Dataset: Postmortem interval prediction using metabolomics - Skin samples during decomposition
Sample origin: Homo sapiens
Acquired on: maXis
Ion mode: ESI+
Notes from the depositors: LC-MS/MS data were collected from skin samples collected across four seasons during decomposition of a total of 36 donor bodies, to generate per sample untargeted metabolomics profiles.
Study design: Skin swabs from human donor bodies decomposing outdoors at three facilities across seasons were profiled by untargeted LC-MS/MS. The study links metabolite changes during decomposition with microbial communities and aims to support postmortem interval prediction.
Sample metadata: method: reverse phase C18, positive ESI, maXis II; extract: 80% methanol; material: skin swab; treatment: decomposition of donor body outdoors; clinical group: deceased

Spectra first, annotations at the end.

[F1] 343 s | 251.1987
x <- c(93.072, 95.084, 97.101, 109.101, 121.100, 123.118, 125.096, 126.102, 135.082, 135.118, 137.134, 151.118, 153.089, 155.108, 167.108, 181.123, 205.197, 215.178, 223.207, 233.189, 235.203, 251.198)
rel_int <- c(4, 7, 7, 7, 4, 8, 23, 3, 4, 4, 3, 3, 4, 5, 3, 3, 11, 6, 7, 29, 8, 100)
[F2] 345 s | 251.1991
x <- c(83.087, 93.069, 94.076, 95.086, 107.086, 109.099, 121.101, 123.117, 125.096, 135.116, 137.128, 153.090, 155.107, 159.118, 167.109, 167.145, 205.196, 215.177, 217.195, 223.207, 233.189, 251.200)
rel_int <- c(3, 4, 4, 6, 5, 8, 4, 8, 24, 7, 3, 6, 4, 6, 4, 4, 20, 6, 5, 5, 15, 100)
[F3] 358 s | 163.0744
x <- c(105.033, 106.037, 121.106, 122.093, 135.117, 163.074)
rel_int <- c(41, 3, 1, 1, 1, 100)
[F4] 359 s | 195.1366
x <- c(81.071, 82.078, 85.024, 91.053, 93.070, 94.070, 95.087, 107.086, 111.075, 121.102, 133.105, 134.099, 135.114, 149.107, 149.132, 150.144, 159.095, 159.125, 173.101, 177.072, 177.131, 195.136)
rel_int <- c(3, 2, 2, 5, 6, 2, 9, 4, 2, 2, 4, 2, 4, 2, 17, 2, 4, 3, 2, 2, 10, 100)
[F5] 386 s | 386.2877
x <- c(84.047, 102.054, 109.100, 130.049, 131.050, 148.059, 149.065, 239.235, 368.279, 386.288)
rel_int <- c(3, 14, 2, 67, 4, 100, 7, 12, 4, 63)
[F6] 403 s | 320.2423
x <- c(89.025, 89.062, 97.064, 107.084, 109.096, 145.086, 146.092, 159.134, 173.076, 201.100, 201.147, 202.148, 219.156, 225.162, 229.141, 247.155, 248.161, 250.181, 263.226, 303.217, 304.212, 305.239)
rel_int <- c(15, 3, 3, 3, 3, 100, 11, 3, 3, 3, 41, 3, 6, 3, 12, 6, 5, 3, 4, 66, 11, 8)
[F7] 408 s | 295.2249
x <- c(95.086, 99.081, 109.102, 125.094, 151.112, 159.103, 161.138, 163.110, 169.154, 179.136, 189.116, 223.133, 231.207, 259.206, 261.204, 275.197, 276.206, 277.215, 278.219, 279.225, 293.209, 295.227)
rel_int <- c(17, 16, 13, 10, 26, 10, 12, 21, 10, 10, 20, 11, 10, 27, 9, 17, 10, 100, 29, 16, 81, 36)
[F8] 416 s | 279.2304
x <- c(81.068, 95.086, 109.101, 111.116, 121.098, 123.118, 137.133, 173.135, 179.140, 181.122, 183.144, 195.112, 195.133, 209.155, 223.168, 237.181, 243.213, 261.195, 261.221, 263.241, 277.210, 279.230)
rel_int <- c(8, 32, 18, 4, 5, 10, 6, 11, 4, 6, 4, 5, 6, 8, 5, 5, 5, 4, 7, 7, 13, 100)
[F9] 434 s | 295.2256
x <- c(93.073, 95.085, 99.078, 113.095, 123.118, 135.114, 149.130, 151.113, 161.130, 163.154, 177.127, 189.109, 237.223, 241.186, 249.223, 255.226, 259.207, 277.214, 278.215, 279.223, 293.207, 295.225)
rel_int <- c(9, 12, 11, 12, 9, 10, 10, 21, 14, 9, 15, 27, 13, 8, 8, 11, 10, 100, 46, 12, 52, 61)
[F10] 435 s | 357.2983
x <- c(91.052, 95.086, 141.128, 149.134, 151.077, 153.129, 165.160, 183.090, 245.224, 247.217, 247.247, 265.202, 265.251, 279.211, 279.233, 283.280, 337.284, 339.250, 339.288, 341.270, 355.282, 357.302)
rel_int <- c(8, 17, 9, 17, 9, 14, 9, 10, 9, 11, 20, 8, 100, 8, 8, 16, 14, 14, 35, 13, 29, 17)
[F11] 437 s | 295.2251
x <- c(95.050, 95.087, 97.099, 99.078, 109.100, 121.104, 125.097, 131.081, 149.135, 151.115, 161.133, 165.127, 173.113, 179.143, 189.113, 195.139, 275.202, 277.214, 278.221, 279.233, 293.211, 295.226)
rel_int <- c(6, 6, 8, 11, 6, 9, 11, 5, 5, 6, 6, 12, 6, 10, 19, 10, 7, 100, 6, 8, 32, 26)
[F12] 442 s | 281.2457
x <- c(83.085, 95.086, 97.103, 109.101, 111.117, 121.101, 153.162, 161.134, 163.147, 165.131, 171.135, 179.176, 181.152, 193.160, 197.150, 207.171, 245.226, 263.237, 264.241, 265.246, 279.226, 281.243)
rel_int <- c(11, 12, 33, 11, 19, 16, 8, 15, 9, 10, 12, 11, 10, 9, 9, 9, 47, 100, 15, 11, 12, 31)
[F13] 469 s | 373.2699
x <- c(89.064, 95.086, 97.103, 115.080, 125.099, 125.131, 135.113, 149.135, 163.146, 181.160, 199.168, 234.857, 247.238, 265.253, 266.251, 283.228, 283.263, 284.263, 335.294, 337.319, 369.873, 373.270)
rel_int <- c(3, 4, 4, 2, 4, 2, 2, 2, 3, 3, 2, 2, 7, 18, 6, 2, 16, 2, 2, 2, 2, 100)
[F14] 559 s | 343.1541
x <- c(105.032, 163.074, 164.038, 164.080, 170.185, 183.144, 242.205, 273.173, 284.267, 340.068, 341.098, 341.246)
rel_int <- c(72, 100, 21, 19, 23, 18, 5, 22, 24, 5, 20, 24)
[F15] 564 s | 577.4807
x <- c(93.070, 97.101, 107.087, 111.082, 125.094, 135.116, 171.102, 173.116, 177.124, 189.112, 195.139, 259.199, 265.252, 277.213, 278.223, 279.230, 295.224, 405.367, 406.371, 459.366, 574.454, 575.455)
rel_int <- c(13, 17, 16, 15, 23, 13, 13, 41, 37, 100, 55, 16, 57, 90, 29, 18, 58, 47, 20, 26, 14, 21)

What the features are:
F1 (251.1987): Ion formula C16H27O2+; adduct and structure open.
Peak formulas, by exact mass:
  95.084 = C7H11+
  97.101 = C7H13+
  109.101 = C8H13+
  121.100 = C9H13+
  123.118 = C9H15+
  125.096 = C8H13O+
  135.082 = C9H11O+
  135.118 = C10H15+
  137.134 = C10H17+
  153.089 = C9H13O2+ (loss of C7H14)
  155.108 = C9H15O2+ (loss of C7H12)
  167.108 = C10H15O2+ (loss of C6H12)
  181.123 = C11H17O2+ (loss of C5H10)
  205.197 = C15H25+ (loss of CH2O2)
  215.178 = C16H23+ (loss of 2 H2O)
  223.207 = C15H27O+ (loss of CO)
  233.189 = C16H25O+ (loss of H2O)
  251.198 = C16H27O2+ precursor
F2 (251.1991): Ion formula C16H27O2+; adduct and structure open. Confidence 1.00.
Peak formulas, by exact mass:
  83.087 = C6H11+
  93.069 = C7H9+
  95.086 = C7H11+
  107.086 = C8H11+
  121.101 = C9H13+
  123.117 = C9H15+
  125.096 = C8H13O+
  135.116 = C10H15+
  153.090 = C9H13O2+ (loss of C7H14)
  155.107 = C9H15O2+ (loss of C7H12)
  167.145 = C11H19O+ (loss of C5H8O)
  205.196 = C15H25+ (loss of CH2O2)
  215.177 = C16H23+ (loss of 2 H2O)
  223.207 = C15H27O+ (loss of CO)
  233.189 = C16H25O+ (loss of H2O)
  251.200 = C16H27O2+ precursor
F3 (163.0744): Ion formula C10H11O2+; adduct and structure open.
Peak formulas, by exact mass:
  105.033 = C7H5O+ (loss of C3H6O)
  163.074 = C10H11O2+ precursor
Structure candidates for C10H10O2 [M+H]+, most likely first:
  Benzoylacetone, CC(=O)CC(=O)c1ccccc1 (0.29)
  Allyl benzoate, C=CCOC(=O)c1ccccc1 (0.10)
  other (0.61)
F4 (195.1366): Ion formula C12H19O2+; adduct and structure open. Confidence 0.99.
Peak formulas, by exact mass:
  81.071 = C6H9+
  91.053 = C7H7+
  93.070 = C7H9+
  95.087 = C7H11+
  107.086 = C8H11+ (loss of C4H8O2)
  121.102 = C9H13+ (loss of C3H6O2)
  149.132 = C11H17+ (loss of CH2O2)
  195.136 = C12H19O2+ precursor
F5 (386.2877): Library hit: CCCCCCCCCCCCCCCC(=O)NC(CCC(=O)O)C(=O)O; C21H39NO5; [M+H]+. Chain, branch and double-bond positions are not determined.
Peak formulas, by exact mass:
  102.054 = C4H8NO2+
  109.100 = C8H13+
  130.049 = C5H8NO3+
  148.059 = C5H10NO4+
  239.235 = C16H31O+
  386.288 = C21H40NO5+ precursor
F6 (320.2423): Ion C16H34NO5+, likely [M+NH4]+ of C16H30O5; structure open.
Peak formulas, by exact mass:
  89.025 = C3H5O3+
  145.086 = C7H13O3+
  201.147 = C11H21O3+
  247.155 = C12H23O5+ (loss of C4H11N)
  303.217 = C16H31O5+ (loss of NH3)
  304.212 = C15H30NO5+ (loss of CH4)
F7 (295.2249): Ion formula probably C18H31O3+. Confidence 0.86.
Peak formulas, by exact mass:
  95.086 = C7H11+
  99.081 = C6H11O+
  109.102 = C8H13+
  151.112 = C10H15O+
  159.103 = C8H15O3+
  163.110 = C11H15O+
  223.133 = C13H19O3+ (loss of C5H12)
  259.206 = C18H27O+ (loss of 2 H2O)
  277.215 = C18H29O2+ (loss of H2O)
  295.227 = C18H31O3+ precursor
F8 (279.2304): Ion formula C18H31O2+; adduct and structure open. Confidence 0.95.
Peak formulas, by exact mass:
  95.086 = C7H11+
  109.101 = C8H13+
  111.116 = C8H15+
  123.118 = C9H15+
  137.133 = C10H17+
  181.122 = C11H17O2+ (loss of C7H14)
  209.155 = C13H21O2+ (loss of C5H10)
  223.168 = C14H23O2+ (loss of C4H8)
  243.213 = C18H27+ (loss of 2 H2O)
  261.221 = C18H29O+ (loss of H2O)
  279.230 = C18H31O2+ precursor
F9 (295.2256): Ion formula C18H31O3+; adduct and structure open. Confidence 0.99.
Peak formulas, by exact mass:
  95.085 = C7H11+
  113.095 = C7H13O+
  123.118 = C9H15+
  151.113 = C10H15O+
  177.127 = C12H17O+
  237.223 = C16H29O+ (loss of C2H2O2)
  249.223 = C17H29O+ (loss of CH2O2)
  259.207 = C18H27O+ (loss of 2 H2O)
  277.214 = C18H29O2+ (loss of H2O)
  295.225 = C18H31O3+ precursor
F10 (357.2983): Ion formula C21H41O4+; adduct and structure open.
Peak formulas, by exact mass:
  95.086 = C7H11+
  141.128 = C9H17O+
  149.134 = C11H17+
  151.077 = C9H11O2+
  153.129 = C10H17O+
  245.224 = C18H29+
  265.251 = C18H33O+ (loss of C3H8O3)
  279.233 = C18H31O2+ (loss of C3H10O2)
  339.288 = C21H39O3+ (loss of H2O)
  341.270 = C20H37O4+ (loss of CH4)
  357.302 = C21H41O4+ precursor
F11 (295.2251): Ion formula C18H31O3+; adduct and structure open.
Peak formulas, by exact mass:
  95.050 = C6H7O+
  109.100 = C8H13+
  125.097 = C8H13O+
  161.133 = C12H17+
  165.127 = C11H17O+
  179.143 = C12H19O+
  195.139 = C12H19O2+
  277.214 = C18H29O2+ (loss of H2O)
  295.226 = C18H31O3+ precursor
F12 (281.2457): Ion formula C18H33O2+; adduct and structure open. Class: Fatty Acyls. Confidence 1.00.
Peak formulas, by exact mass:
  83.085 = C6H11+
  95.086 = C7H11+
  97.103 = C7H13+
  109.101 = C8H13+
  111.117 = C8H15+
  121.101 = C9H13+
  163.147 = C12H19+
  193.160 = C13H21O+ (loss of C5H12O)
  245.226 = C18H29+ (loss of 2 H2O)
  263.237 = C18H31O+ (loss of H2O)
F13 (373.2699): Ion formula C22H38NaO3+; adduct and structure open. Another ion of the same compound would help confirm this.
Peak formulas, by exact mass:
  95.086 = C7H11+
  97.103 = C7H13+
  125.131 = C9H17+
  181.160 = C12H21O+
  199.168 = C12H23O2+
  265.253 = C18H33O+
  283.228 = C17H31O3+ (loss of C5H7Na)
  283.263 = C18H35O2+ (loss of C4H3NaO)
  373.270 = C22H38NaO3+ precursor
F14 (343.1541): Ion C20H23O5+, likely [M+H]+ of C20H22O5; structure open.
Peak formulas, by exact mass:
  105.032 = C7H5O+
  163.074 = C10H11O2+
Structure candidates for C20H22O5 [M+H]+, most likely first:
  Di(propylene glycol) dibenzoate, CC(COCC(C)OC(=O)c1ccccc1)OC(=O)c1ccccc1 (0.43)
  2-(2-benzoyloxypropoxy)propyl benzoate, CC(COC(=O)c1ccccc1)OCC(C)OC(=O)c1ccccc1 (0.24)
  3-(3-benzoyloxypropoxy)propyl benzoate, O=C(OCCCOCCCOC(=O)c1ccccc1)c1ccccc1 (0.12)
  3-(2-benzoyloxypropoxy)propyl benzoate, CC(COCCCOC(=O)c1ccccc1)OC(=O)c1ccccc1 (0.04)
  other (0.17)
F15 (577.4807): Ion formula C36H65O5+; adduct and structure open.
Peak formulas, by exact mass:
  93.070 = C7H9+
  97.101 = C7H13+
  107.087 = C8H11+
  111.082 = C7H11O+
  135.116 = C10H15+
  171.102 = C9H15O3+
  173.116 = C9H17O3+
  189.112 = C9H17O4+
  195.139 = C12H19O2+
  265.252 = C18H33O+
  279.230 = C18H31O2+
  295.224 = C18H31O3+
